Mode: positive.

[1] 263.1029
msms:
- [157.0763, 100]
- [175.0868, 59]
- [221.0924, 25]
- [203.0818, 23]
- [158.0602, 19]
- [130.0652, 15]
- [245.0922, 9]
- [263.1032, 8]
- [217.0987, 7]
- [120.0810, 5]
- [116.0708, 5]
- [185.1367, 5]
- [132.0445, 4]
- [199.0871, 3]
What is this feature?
Peaks explained: 221.0924 C11H13N2O3+, 203.0818 C11H11N2O2+, 175.0868 C10H11N2O+, 158.0602 C10H8NO+, 157.0763 C10H9N2+, 130.0652 C9H8N+. C13H15N2O4+; most likely C13H14N2O4 as [M+H]+. No structure assigned. Likely class: Indoles and derivatives. (p = 0.99). Retention 3.5 min.
Structure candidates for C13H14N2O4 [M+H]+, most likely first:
- CC(=O)N1C(C(=O)O)CC2(O)c3ccccc3NC12 0.40
- 2-acetamido-3-(2-oxo-1,3-dihydroindol-3-yl)propanoic acid, CC(=O)NC(CC1C(=O)Nc2ccccc21)C(=O)O 0.16
- other 0.44

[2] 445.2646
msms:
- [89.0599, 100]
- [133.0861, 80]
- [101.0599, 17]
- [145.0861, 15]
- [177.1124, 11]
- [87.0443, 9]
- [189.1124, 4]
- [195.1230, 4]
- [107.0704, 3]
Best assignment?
Fragment formulas: 101.0599 C5H9O2+, 89.0599 C4H9O2+. C19H41O11+; most likely C19H40O11 as [M+H]+. No structure assigned. Likely class: Glycerolipids. (p = 0.98). Retention 3.6 min.

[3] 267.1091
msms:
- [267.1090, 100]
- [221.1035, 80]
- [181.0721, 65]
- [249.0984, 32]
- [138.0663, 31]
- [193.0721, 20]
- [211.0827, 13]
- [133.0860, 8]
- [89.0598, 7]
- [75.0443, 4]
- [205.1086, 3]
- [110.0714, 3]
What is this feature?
Fragment formulas: 221.1035 C10H13N4O2+, 181.0721 C7H9N4O2+. C11H14N4O4, seen as [M+H]+. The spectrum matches 1-(3-carboxypropyl)-3,7-dimethylxanthine, Cn1cnc2c1c(=O)n(CCCC(=O)O)c(=O)n2C (MSI level 2). Regioisomers cannot be ruled out by MS2. Compound class: Organoheterocyclic compounds > Imidazopyrimidines. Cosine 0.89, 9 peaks. Retention 3.7 min.

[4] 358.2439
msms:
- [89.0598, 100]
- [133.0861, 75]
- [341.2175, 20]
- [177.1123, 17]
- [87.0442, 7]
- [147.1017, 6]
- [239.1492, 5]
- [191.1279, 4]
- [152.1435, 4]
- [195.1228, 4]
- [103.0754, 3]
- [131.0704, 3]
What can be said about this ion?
Peaks explained: 341.2175 C15H33O8+, 177.1123 C8H17O4+, 89.0598 C4H9O2+. C15H36NO8+; most likely C15H32O8 as [M+NH4]+. No structure assigned. Likely class: Organooxygen compounds. (p = 1.00). Retention 3.8 min.
Structure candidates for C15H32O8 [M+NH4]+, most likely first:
- COCCOCCOCCOCCOCCOCCOCCO 0.30
- OCCCOCCOCCOCCOCCOCCOCCO 0.19
- CC(O)COCCOCCOCCOCCOCCOCCO 0.17
- CC(CO)OCCOCCOCCOCCOCCOCCO (in silico) 0.03
- other 0.31

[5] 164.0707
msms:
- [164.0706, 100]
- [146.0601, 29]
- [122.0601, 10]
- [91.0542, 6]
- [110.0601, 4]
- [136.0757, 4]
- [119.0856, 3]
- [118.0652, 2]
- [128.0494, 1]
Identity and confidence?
Fragments: 146.0601 C9H8NO+, 122.0601 C7H8NO+. C9H10NO2+; most likely C9H9NO2 as [M+H]+. No structure assigned. (p = 0.94). Retention 3.8 min.
Structure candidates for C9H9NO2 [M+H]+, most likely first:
- O=C1CCc2cc(O)ccc2N1 0.30
- 5-hydroxy-3,4-dihydro-2(1h)-quinolinone, O=C1CCc2c(O)cccc2N1 0.17
- 7-Hydroxy-3,4-dihydrocarbostyril, O=C1CCc2ccc(O)cc2N1 0.17
- O=C1CCc2cccc(O)c2N1 0.04
- other 0.32

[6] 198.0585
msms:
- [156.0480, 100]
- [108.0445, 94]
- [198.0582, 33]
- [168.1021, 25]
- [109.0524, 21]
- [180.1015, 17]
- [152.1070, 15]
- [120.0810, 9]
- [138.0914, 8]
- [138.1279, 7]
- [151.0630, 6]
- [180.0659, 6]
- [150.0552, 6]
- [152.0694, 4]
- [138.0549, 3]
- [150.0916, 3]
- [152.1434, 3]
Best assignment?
Assigned ions: 156.0480 C7H10NOS+, 108.0445 C6H6NO+. Composition C9H12NO2S+; not identified further. (p = 1.00). Retention 4.0 min.

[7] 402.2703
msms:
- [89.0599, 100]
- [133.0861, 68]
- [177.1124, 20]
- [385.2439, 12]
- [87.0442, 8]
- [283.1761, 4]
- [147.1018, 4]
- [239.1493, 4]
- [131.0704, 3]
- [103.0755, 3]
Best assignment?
C17H40NO9+; most likely C17H36O9 as [M+NH4]+. No structure assigned. Likely class: Organooxygen compounds. (p = 0.98). Retention 4.0 min.
Structure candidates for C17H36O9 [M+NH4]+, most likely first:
- COCCOCCOCCOCCOCCOCCOCCOCCO 0.23
- OCCOCCOCCOCCCOCCOCCOCCOCCO (in silico) 0.06
- OCCOCCOCCCOCCOCCOCCOCCOCCO (in silico) 0.03
- other 0.68

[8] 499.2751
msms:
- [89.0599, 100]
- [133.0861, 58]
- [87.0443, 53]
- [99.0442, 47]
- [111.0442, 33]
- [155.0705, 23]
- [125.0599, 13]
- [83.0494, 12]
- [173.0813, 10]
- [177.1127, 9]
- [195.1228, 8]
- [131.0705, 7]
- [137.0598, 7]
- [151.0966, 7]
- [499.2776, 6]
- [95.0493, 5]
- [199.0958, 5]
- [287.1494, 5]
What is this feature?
Fragment formulas: 89.0599 C4H9O2+, 87.0443 C4H7O2+. C22H43O12+; most likely C22H42O12 as [M+H]+. No structure assigned. (p = 0.92). Retention 4.0 min.
Structure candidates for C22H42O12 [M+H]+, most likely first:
- OCCOCCOCCOCCOC1COC2C(OCCOCCOCCOCCO)COC12 0.43
- O=C(CCCCC(=O)OCCOCCOCCOCCO)OCCOCCOCCOCCO 0.11
- other 0.46

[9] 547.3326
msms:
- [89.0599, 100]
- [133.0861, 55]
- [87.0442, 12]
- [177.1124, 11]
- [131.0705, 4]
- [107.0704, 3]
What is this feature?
Fragments: 177.1124 C8H17O4+, 89.0599 C4H9O2+, 87.0442 C4H7O2+. Composition C24H51O13+; not identified further. Likely class: Organooxygen compounds. (p = 0.99). Retention 4.0 min.

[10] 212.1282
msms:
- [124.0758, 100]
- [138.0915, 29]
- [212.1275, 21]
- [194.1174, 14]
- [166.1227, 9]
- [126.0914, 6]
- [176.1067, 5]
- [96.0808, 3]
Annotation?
Fragments: 194.1174 C11H16NO2+, 166.1227 C10H16NO+, 138.0915 C8H12NO+, 124.0758 C7H10NO+. Composition C11H18NO3+; not identified further. (p = 1.00). Retention 4.1 min.

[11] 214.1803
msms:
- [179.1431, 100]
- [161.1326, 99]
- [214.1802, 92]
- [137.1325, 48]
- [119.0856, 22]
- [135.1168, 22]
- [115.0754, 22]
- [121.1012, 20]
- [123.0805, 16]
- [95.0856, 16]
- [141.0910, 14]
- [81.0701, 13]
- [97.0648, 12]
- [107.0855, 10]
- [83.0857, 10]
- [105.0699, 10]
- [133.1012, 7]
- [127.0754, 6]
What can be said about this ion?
Fragments: 179.1431 C12H19O+, 161.1326 C12H17+. Composition C12H24NO2+; not identified further. (p = 1.00). Retention 4.2 min.

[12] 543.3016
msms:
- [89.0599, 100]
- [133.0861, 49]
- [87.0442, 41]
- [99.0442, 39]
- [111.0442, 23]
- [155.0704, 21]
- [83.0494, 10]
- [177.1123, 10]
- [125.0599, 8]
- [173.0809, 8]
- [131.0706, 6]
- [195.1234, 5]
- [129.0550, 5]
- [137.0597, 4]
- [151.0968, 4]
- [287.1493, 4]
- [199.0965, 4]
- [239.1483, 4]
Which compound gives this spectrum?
Fragment formulas: 99.0442 C5H7O2+, 89.0599 C4H9O2+, 87.0442 C4H7O2+. Composition C24H47O13+; not identified further. (p = 0.97). Retention 4.2 min.

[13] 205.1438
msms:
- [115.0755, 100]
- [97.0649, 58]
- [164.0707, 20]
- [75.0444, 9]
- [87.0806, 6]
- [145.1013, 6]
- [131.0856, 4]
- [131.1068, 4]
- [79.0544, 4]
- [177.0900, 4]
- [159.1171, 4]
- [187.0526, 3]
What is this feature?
Assigned ions: 115.0755 C6H11O2+, 97.0649 C6H9O+, 75.0444 C3H7O2+. C10H21O4+; most likely C10H20O4 as [M+H]+. No structure assigned. (p = 0.96). Retention 4.5 min.

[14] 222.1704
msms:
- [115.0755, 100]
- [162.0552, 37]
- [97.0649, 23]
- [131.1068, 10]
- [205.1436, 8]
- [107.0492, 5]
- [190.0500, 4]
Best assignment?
Fragments: 131.1068 C7H15O2+, 115.0755 C6H11O2+, 97.0649 C6H9O+. C10H24NO4+; most likely C10H20O4 as [M+NH4]+. No structure assigned. (p = 0.90). Retention 4.5 min.

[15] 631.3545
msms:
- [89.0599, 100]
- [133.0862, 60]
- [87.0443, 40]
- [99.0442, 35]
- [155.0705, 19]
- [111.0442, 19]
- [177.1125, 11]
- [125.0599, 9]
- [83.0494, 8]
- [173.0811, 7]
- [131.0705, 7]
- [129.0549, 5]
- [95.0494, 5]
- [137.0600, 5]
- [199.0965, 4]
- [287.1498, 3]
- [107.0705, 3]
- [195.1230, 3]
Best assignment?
Main product ions: 89.0599 C4H9O2+, 87.0443 C4H7O2+. Composition C28H55O15+; not identified further. (p = 0.93). Retention 4.6 min.

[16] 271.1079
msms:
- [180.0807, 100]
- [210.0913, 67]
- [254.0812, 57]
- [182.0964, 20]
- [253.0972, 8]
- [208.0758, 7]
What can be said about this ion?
The precursor loses H3N (ammonia) to 254.0812, H2O (water) to 253.0972. Level 2: 10,11-Dihydro-10,11-dihydroxycarbamazepine | C15H14N2O3 | [M+H]+ | NC(=O)N1c2ccccc2C(O)C(O)c2ccccc21. Compound class: Benzazepines. Retention 4.9 min.

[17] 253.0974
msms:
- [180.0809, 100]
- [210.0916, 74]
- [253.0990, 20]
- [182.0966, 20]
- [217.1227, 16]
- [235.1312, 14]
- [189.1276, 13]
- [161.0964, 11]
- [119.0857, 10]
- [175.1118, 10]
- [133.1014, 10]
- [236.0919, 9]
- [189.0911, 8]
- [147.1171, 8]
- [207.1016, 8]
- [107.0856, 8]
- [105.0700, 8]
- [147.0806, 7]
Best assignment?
Fragment formulas: 210.0916 C14H12NO+, 182.0966 C13H12N+, 180.0809 C13H10N+, 105.0700 C8H9+. C15H13N2O2+; most likely C15H12N2O2 as [M+H]+. No structure assigned. (p = 0.94). Retention 4.9 min.
Structure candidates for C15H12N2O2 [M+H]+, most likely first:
- Oxcarbazepine, NC(=O)N1c2ccccc2CC(=O)c2ccccc21 0.21
- Carbamazepine-10,11-epoxide, NC(=O)N1c2ccccc2C2OC2c2ccccc21 0.07
- NC(=O)N1C2=CC3OC3C=C2C=Cc2ccccc21 0.05
- other 0.67

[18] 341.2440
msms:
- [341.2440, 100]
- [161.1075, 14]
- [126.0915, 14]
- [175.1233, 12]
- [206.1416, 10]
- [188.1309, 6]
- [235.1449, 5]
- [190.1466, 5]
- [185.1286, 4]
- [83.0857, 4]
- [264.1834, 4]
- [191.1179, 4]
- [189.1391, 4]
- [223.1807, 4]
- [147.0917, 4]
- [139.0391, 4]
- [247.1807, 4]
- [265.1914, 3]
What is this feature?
Fragment formulas: 161.1075 C10H13N2+, 126.0915 C7H12NO+. C18H33N2O4+; most likely C18H32N2O4 as [M+H]+. No structure assigned. (p = 0.76). Retention 5.0 min.
Structure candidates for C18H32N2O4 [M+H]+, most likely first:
- CC(O)CN(CC(C)O)c1cccc(N(CC(C)O)CC(C)O)c1 0.29
- CC(O)CN(CC(C)O)c1ccc(N(CC(C)O)CC(C)O)cc1 0.05
- other 0.66

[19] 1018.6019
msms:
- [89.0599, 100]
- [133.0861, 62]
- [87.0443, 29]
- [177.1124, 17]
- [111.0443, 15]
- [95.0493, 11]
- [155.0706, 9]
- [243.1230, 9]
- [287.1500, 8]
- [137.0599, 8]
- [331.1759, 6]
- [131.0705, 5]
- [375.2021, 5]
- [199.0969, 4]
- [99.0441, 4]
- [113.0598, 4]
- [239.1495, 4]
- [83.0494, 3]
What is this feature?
C44H92NO24+; most likely C22H44O12 as [2M+NH4]+. No structure assigned. Likely class: Carboxylic acids and derivatives. This ion alone may not settle the call. (p = 0.91). Retention 5.1 min.

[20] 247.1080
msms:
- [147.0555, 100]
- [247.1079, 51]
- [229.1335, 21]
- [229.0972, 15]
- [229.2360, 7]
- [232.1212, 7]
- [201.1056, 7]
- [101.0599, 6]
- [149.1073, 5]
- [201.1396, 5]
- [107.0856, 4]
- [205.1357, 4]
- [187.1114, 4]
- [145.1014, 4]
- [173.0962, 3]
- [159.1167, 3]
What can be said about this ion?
Fragments: 229.0972 C13H13N2O2+, 147.0555 C8H7N2O+. C13H15N2O3+; most likely C13H14N2O3 as [M+H]+. No structure assigned. (p = 0.90). Retention 5.1 min.

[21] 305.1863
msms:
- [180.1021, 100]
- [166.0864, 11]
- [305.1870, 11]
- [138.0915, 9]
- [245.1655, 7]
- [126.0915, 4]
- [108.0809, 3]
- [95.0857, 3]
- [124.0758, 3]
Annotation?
Main product ions: 245.1655 C15H21N2O+, 180.1021 C10H14NO2+, 166.0864 C9H12NO2+, 138.0915 C8H12NO+, 126.0915 C7H12NO+. Composition C17H25N2O3+; not identified further. (p = 0.98). Retention 5.1 min.

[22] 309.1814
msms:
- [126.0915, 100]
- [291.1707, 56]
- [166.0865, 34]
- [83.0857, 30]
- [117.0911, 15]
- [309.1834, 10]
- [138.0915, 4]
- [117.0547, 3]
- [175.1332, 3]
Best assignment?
Assigned ions: 291.1707 C16H23N2O3+, 166.0865 C9H12NO2+, 126.0915 C7H12NO+, 83.0857 C6H11+. Composition C16H25N2O4+; not identified further. (p = 0.95). Retention 5.2 min.

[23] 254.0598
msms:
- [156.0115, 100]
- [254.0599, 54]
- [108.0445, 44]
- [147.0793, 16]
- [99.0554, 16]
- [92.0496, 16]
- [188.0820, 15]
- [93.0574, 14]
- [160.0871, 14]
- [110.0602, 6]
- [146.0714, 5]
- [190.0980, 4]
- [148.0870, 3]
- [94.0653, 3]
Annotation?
Peaks explained: 188.0820 C10H10N3O+, 160.0871 C9H10N3+, 156.0115 C6H6NO2S+, 108.0445 C6H6NO+, 99.0554 C4H7N2O+, 92.0496 C6H6N+. C10H12N3O3S+; most likely C10H11N3O3S as [M+H]+. No structure assigned. Likely class: Benzene and substituted derivatives. (p = 1.00). Retention 5.3 min.

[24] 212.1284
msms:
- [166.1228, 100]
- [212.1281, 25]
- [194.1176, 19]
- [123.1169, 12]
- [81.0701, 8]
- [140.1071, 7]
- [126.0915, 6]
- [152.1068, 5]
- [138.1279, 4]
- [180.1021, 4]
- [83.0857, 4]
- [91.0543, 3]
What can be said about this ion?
Peaks explained: 194.1176 C11H16NO2+, 166.1228 C10H16NO+. Composition C11H18NO3+; not identified further. (p = 1.00). Retention 5.3 min.

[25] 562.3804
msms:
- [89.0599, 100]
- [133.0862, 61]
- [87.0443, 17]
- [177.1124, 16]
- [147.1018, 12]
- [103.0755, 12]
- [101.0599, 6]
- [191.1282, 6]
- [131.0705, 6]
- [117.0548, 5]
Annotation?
Main product ions: 177.1124 C8H17O4+, 89.0599 C4H9O2+, 87.0443 C4H7O2+. C25H56NO12+; most likely C25H52O12 as [M+NH4]+. No structure assigned. Likely class: Organooxygen compounds. (p = 0.98). Retention 5.3 min.
Structure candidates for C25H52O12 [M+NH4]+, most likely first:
- CC(C)OCCOCCOCCOCCOCCOCCOCCOCCOCCOCCOCCO 0.06
- CCOCCOCCOCCOCCOCCOCCOCCOCCOCCOCCOCCOC 0.05
- CC(COCCOCCOCCOCCOCCO)OCC(C)OCC(C)OCCOCCOCCO (in silico) 0.04
- other 0.85

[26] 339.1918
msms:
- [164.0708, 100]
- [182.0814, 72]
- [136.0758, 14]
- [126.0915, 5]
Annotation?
Peaks explained: 182.0814 C9H12NO3+, 164.0708 C9H10NO2+, 136.0758 C8H10NO+, 126.0915 C7H12NO+. C17H27N2O5+ fits the precursor and fragments; [M+H]+ of C17H26N2O5. Structure not assigned. Retention 5.4 min.

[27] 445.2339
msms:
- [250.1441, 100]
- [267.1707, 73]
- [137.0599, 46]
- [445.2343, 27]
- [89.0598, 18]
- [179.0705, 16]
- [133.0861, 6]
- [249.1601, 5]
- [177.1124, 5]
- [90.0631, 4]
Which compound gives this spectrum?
Fragment formulas: 267.1707 C14H23N2O3+, 250.1441 C14H20NO3+, 249.1601 C14H21N2O2+, 179.0705 C10H11O3+, 137.0599 C8H9O2+. C24H33N2O6+; most likely C24H32N2O6 as [M+H]+. No structure assigned. Likely class: Phenols. (p = 0.97). Retention 5.5 min.
Structure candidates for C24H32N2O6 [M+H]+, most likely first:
- JBIR-94, COc1cc(CCC(=O)NCCCCNC(=O)CCc2ccc(O)c(OC)c2)ccc1O 0.50
- COc1ccc(CCC(=O)NCCCCNC(=O)CCc2ccc(OC)c(O)c2)cc1O (in silico) 0.05
- other 0.45

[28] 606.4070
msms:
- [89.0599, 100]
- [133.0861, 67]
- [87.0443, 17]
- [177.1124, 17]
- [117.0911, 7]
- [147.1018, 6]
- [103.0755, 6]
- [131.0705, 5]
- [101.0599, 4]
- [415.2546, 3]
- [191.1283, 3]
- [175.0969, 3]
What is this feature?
Peaks explained: 177.1124 C8H17O4+, 117.0911 C6H13O2+, 89.0599 C4H9O2+, 87.0443 C4H7O2+. C27H60NO13+; most likely C27H56O13 as [M+NH4]+. No structure assigned. Likely class: Organooxygen compounds. (p = 0.99). Retention 5.5 min.

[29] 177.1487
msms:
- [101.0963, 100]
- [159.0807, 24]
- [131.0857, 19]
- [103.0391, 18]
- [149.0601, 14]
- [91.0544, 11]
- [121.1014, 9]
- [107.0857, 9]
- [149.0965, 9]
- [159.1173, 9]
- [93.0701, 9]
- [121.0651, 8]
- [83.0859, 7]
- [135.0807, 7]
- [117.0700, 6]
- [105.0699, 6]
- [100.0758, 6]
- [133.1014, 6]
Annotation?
Fragment formulas: 107.0857 C8H11+, 101.0963 C6H13O+. C9H21O3+; most likely C9H20O3 as [M+H]+. No structure assigned. Likely class: Organooxygen compounds. (p = 0.91). Retention 5.5 min.

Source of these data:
Source given for the study: environmental samples
MS platform: Q Exactive
This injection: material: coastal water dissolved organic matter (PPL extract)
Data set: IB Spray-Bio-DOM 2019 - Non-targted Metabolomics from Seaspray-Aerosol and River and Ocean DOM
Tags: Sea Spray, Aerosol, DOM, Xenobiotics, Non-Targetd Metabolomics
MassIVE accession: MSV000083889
